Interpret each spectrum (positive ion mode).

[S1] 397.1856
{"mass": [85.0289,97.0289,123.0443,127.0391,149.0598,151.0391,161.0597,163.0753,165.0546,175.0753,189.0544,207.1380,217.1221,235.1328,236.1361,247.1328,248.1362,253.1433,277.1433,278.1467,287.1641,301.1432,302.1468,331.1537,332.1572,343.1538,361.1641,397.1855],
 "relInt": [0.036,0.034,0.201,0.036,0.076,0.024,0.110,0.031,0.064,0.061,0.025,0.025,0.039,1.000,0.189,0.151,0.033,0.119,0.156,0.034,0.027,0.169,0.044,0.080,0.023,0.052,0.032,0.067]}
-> Main product ions: 301.1432 C18H21O4+, 235.1328 C14H19O3+, 123.0443 C7H7O2+. Ion formula C20H29O8+; adduct and structure open. Confidence 1.00. RT 5.3 min.

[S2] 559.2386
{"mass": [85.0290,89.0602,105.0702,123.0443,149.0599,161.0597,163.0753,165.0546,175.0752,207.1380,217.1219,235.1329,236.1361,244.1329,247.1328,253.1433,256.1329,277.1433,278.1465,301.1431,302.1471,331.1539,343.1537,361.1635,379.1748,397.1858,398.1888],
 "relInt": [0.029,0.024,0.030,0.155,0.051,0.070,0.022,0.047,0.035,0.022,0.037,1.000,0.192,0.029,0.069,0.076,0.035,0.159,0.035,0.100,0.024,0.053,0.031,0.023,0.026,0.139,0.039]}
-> Fragments: 277.1433 C16H21O4+, 235.1329 C14H19O3+. Ion formula C26H39O13+; adduct and structure open. Confidence 0.95. RT 5.3 min.

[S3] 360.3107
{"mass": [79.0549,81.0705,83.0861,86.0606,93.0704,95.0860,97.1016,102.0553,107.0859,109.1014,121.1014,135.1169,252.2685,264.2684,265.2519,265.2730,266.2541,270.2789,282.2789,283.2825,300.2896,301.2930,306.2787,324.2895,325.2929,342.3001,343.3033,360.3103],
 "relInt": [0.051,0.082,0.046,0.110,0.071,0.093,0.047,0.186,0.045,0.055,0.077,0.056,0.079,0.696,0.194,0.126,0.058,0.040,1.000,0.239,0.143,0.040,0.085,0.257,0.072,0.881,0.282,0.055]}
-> Tentative: Cer 20:0;O3 (C20H41NO4, [M+H]+). Only the total of carbons and double bonds is known. RT 5.3 min.

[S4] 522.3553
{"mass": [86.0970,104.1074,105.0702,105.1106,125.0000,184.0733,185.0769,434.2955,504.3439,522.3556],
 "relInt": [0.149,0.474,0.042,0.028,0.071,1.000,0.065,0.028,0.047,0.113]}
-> Main product ions: 184.0733 C5H15NO4P+, 125.0000 C2H6O4P+, 104.1074 C5H14NO+, 86.0970 C5H12N+. Lipid: LPC 18:1 (C26H52NO7P, [M+H]+). RT 5.3 min.

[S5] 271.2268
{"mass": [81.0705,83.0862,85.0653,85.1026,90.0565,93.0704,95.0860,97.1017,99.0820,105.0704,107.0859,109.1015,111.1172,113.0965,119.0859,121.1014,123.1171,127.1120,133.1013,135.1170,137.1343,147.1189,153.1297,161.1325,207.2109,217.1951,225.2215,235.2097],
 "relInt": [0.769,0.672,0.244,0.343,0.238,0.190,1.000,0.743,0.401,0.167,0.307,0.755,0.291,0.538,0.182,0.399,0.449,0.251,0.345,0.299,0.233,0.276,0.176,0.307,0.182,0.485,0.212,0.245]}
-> Assigned ions: 109.1015 C8H13+, 97.1017 C7H13+, 95.0860 C7H11+, 81.0705 C6H9+. C16H31O3+; most likely C16H30O3 as [M+H]+. No structure assigned. Confidence 0.91. RT 5.3 min.

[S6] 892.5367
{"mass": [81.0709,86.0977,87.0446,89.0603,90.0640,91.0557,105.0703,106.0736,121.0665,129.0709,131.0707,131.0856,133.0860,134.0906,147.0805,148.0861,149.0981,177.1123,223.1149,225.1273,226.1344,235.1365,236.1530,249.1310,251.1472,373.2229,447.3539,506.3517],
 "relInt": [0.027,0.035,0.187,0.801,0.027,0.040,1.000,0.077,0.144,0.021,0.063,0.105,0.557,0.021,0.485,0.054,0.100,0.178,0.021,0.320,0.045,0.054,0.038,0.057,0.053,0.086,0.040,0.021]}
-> Assigned ions: 373.2229 C19H33O7+, 225.1273 C16H17O+, 147.0805 C10H11O+, 131.0856 C10H11+, 105.0703 C8H9+, 87.0446 C4H7O2+. C48H78NO14+; most likely C48H74O14 as [M+NH4]+. No structure assigned. Confidence 0.93. RT 5.3 min.
Chance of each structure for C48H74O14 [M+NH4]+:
  CC(c1ccccc1)c1ccc(OCCOCCOCCOCCOCCOCCOCCOCCOCCOCCOCCOCCOCCO)c(C(C)c2ccccc2)c1, p=30%
  not listed, p=70%

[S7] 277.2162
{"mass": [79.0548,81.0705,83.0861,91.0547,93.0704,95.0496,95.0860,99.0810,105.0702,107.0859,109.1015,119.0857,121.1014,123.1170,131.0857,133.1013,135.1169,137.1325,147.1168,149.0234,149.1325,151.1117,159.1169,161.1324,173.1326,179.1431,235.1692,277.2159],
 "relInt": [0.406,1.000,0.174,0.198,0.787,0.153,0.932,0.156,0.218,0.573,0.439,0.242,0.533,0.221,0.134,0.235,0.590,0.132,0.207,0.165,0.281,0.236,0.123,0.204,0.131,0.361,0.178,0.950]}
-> Main product ions: 135.1169 C10H15+, 121.1014 C9H13+, 107.0859 C8H11+, 95.0860 C7H11+, 93.0704 C7H9+, 81.0705 C6H9+. Ion formula C18H29O2+; adduct and structure open. Confidence 1.00. RT 5.3 min.

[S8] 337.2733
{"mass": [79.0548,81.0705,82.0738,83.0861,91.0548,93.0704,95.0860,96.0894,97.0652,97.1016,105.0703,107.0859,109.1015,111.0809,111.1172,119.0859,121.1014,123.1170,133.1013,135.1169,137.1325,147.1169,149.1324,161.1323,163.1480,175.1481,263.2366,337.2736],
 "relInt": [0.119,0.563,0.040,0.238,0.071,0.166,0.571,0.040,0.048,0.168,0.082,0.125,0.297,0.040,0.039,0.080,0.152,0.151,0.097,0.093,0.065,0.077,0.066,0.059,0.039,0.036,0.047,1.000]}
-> Fragment formulas: 109.1015 C8H13+, 97.1016 C7H13+, 95.0860 C7H11+, 93.0704 C7H9+, 83.0861 C6H11+, 81.0705 C6H9+. Ion formula C21H37O3+; adduct and structure open. Confidence 1.00. RT 5.4 min.

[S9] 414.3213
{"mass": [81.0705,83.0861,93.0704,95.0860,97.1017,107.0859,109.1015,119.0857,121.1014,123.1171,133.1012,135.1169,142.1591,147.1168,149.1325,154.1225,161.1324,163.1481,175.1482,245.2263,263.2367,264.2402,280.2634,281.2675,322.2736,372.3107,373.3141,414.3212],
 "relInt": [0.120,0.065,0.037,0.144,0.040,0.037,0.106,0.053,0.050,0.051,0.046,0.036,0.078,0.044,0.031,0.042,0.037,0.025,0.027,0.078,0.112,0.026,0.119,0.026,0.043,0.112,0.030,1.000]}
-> Main product ions: 95.0860 C7H11+, 81.0705 C6H9+. C23H44NO5+; most likely C23H43NO5 as [M+H]+. No structure assigned. Confidence 0.77. RT 5.4 min.

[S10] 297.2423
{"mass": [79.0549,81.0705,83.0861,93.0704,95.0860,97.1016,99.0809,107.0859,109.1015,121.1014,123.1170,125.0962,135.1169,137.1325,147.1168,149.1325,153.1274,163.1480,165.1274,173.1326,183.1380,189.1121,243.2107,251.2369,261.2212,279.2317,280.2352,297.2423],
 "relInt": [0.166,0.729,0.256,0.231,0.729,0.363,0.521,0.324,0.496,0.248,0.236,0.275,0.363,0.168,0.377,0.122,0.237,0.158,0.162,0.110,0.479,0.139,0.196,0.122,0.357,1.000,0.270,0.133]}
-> Main product ions: 279.2317 C18H31O2+, 99.0809 C6H11O+, 95.0860 C7H11+, 81.0705 C6H9+. Ion formula C18H33O3+; adduct and structure open. Confidence 1.00. RT 5.4 min.

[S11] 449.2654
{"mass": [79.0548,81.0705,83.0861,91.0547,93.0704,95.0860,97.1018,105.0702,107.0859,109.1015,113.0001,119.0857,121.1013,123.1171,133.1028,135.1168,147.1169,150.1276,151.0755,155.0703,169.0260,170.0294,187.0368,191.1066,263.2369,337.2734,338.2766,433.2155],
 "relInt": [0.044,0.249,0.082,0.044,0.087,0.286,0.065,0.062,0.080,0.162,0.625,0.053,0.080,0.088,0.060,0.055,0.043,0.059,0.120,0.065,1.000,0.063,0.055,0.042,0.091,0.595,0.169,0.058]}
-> Main product ions: 337.2734 C21H37O3+, 169.0260 C4H10O5P+, 113.0001 CH6O4P+, 109.1015 C8H13+, 95.0860 C7H11+, 81.0705 C6H9+. C22H42O7P+; most likely C22H41O7P as [M+H]+. No structure assigned. Confidence 0.97. RT 5.4 min.
Chance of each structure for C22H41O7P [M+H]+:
  CCCCCC=CCC=CCCCCCCCC(=O)OCC(O)COP(=O)(O)OC, p=44%
  CCCCCC=CCC=CCCCCCCCC(=O)OC(CO)COP(=O)(O)OC (in silico), p=5%
  not listed, p=51%

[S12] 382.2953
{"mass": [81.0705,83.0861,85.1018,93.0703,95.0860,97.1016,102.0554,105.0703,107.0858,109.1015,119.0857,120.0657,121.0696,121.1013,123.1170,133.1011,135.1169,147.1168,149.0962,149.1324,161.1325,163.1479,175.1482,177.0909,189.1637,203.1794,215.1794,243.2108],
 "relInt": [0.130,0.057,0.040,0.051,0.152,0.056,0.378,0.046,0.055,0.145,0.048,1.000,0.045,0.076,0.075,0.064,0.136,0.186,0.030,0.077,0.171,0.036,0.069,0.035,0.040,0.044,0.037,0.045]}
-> Peaks explained: 161.1325 C12H17+, 147.1168 C11H15+, 120.0657 C4H10NO3+, 102.0554 C4H8NO2+. Ion formula C22H40NO4+; adduct and structure open. Confidence 1.00. RT 5.5 min.

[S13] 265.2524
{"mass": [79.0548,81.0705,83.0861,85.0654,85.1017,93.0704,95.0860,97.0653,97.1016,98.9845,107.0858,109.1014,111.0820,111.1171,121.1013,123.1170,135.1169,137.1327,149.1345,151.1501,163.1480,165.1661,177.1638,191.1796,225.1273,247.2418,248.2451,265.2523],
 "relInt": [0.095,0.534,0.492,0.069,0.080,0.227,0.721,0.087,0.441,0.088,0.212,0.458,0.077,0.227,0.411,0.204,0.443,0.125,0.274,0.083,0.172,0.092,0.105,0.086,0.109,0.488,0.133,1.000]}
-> Fragments: 247.2418 C18H31+, 135.1169 C10H15+, 109.1014 C8H13+, 95.0860 C7H11+, 83.0861 C6H11+, 81.0705 C6H9+. Ion formula C18H33O+; adduct and structure open. Confidence 1.00. RT 5.5 min.

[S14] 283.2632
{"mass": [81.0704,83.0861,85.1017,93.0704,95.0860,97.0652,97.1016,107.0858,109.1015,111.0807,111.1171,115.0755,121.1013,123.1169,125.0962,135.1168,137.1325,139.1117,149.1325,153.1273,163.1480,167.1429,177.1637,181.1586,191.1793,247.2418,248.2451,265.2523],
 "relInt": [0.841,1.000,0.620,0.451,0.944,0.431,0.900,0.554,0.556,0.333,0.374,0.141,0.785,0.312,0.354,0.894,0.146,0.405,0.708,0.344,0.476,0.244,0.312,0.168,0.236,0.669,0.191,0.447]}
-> Fragments: 95.0860 C7H11+, 83.0861 C6H11+. Ion formula C18H35O2+; adduct and structure open. Confidence 1.00. RT 5.5 min.

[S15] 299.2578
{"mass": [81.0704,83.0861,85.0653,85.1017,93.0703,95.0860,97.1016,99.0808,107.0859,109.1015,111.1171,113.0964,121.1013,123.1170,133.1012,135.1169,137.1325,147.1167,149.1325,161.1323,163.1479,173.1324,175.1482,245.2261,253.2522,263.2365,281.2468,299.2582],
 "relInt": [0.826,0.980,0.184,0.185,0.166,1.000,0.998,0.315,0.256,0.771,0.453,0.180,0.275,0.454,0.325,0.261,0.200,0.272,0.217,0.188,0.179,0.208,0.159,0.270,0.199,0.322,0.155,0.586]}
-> Peaks explained: 123.1170 C9H15+, 109.1015 C8H13+, 97.1016 C7H13+, 95.0860 C7H11+, 83.0861 C6H11+, 81.0704 C6H9+. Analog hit: FA 18:2 | [M+H]+ | delta +18.0106 | +H2O. (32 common, 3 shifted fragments) That gives C18H35O3+. Suggests water added: a hydrated form, or a less dehydrated ion of the same compound. The scaffold is a hypothesis. RT 5.5 min.

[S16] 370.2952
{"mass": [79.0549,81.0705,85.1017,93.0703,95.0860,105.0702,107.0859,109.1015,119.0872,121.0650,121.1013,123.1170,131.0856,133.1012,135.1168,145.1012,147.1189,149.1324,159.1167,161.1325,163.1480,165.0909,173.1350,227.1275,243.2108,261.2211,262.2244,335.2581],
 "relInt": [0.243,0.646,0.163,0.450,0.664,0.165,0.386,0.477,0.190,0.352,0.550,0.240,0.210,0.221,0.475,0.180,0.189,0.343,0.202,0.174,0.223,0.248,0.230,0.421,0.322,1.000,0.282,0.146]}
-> Peaks explained: 261.2211 C18H29O+, 135.1168 C10H15+, 121.1013 C9H13+, 109.1015 C8H13+, 95.0860 C7H11+, 81.0705 C6H9+. Ion formula C21H40NO4+; adduct and structure open. Confidence 1.00. RT 5.5 min.

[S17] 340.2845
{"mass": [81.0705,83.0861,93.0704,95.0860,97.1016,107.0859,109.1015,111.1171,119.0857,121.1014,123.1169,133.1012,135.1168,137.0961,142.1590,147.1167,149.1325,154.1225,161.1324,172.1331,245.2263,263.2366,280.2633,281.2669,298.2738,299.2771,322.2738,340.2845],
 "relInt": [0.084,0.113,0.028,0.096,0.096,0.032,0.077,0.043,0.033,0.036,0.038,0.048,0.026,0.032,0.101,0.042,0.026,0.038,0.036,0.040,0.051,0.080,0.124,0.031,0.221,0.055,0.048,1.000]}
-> Fragment formulas: 298.2738 C18H36NO2+, 280.2633 C18H34NO+, 142.1590 C9H20N+, 97.1016 C7H13+, 95.0860 C7H11+, 83.0861 C6H11+. Ion formula C20H38NO3+; adduct and structure open. Confidence 1.00. RT 5.5 min.

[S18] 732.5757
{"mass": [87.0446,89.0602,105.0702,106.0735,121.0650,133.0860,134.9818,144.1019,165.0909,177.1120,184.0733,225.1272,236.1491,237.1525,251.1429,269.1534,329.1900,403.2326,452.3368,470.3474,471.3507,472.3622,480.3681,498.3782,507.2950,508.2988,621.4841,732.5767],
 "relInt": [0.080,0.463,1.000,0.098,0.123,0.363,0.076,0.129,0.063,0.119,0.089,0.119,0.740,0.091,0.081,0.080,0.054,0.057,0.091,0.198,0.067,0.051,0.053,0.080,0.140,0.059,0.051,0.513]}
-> Fragments: 470.3474 C26H48NO6+, 236.1491 C10H22NO5+, 144.1019 C7H14NO2+, 105.0702 C8H9+. DGTS or DGTA betaine lipid; DGTS 34:4; C44H77NO7; [M+H]+. RT 5.5 min.

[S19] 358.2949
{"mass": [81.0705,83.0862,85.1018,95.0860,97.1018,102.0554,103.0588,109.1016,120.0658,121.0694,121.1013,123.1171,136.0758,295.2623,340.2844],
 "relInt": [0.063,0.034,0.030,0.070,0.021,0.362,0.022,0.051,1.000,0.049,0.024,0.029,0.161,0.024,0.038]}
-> Peaks explained: 340.2844 C20H38NO3+, 120.0658 C4H10NO3+, 109.1016 C8H13+, 102.0554 C4H8NO2+, 95.0860 C7H11+, 81.0705 C6H9+. Level 3: C20H39NO4 | [M+H]+ | Thr-C16:0 or isomer | CCCCCCCCCCCCCCCC(=O)NC(C(=O)O)C(C)O The spectrum does not place double bonds or branches. RT 5.6 min.

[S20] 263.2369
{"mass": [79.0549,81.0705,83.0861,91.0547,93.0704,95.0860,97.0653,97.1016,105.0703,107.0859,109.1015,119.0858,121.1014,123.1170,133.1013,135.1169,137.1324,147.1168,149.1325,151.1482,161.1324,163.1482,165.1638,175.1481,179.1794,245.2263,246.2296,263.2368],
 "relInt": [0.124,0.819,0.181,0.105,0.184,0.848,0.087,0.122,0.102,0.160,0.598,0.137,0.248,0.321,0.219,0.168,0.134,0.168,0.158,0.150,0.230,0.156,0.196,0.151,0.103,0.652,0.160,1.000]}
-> Ion formula C18H31O+; adduct and structure open. Class: Fatty Acyls. Confidence 1.00. RT 5.6 min.

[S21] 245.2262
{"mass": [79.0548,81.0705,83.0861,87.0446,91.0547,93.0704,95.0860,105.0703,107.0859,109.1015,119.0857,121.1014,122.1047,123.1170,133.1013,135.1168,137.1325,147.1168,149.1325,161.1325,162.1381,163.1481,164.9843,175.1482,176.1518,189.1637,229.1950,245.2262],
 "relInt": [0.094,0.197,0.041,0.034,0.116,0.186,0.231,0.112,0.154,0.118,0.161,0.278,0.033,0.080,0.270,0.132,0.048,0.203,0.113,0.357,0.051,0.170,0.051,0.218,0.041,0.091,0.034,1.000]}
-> Main product ions: 161.1325 C12H17+, 133.1013 C10H13+, 121.1014 C9H13+, 95.0860 C7H11+. Ion formula C18H29+; adduct and structure open. Confidence 1.00. Possibly an in-source product of S20. RT 5.6 min.

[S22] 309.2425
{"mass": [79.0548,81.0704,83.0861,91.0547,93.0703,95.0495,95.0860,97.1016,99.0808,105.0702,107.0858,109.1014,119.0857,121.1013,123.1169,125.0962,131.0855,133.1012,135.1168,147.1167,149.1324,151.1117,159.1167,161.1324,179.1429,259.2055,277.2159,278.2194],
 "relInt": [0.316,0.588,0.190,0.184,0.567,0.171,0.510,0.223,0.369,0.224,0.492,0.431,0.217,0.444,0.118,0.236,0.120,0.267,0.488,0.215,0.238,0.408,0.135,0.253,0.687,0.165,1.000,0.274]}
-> Peaks explained: 277.2159 C18H29O2+, 179.1429 C12H19O+. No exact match. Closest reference: FA 18:3;O ([M+H]+ 295.2268), shifted by +14.0157 (+CH2). (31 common, 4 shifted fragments) So [M+H]+ of C19H32O3. Most simply one more CH2 (methylated form or homolog), position undetermined. The formula is firmer than the structure. RT 5.6 min.

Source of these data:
Sample origin: Zea mays
MS platform: Q-Exactive
Study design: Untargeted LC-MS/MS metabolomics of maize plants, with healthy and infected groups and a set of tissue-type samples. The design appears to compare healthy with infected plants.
Health: healthy
Method: Q-Exactive LC-MS/MS
Project: 3D-Maize I
Accession: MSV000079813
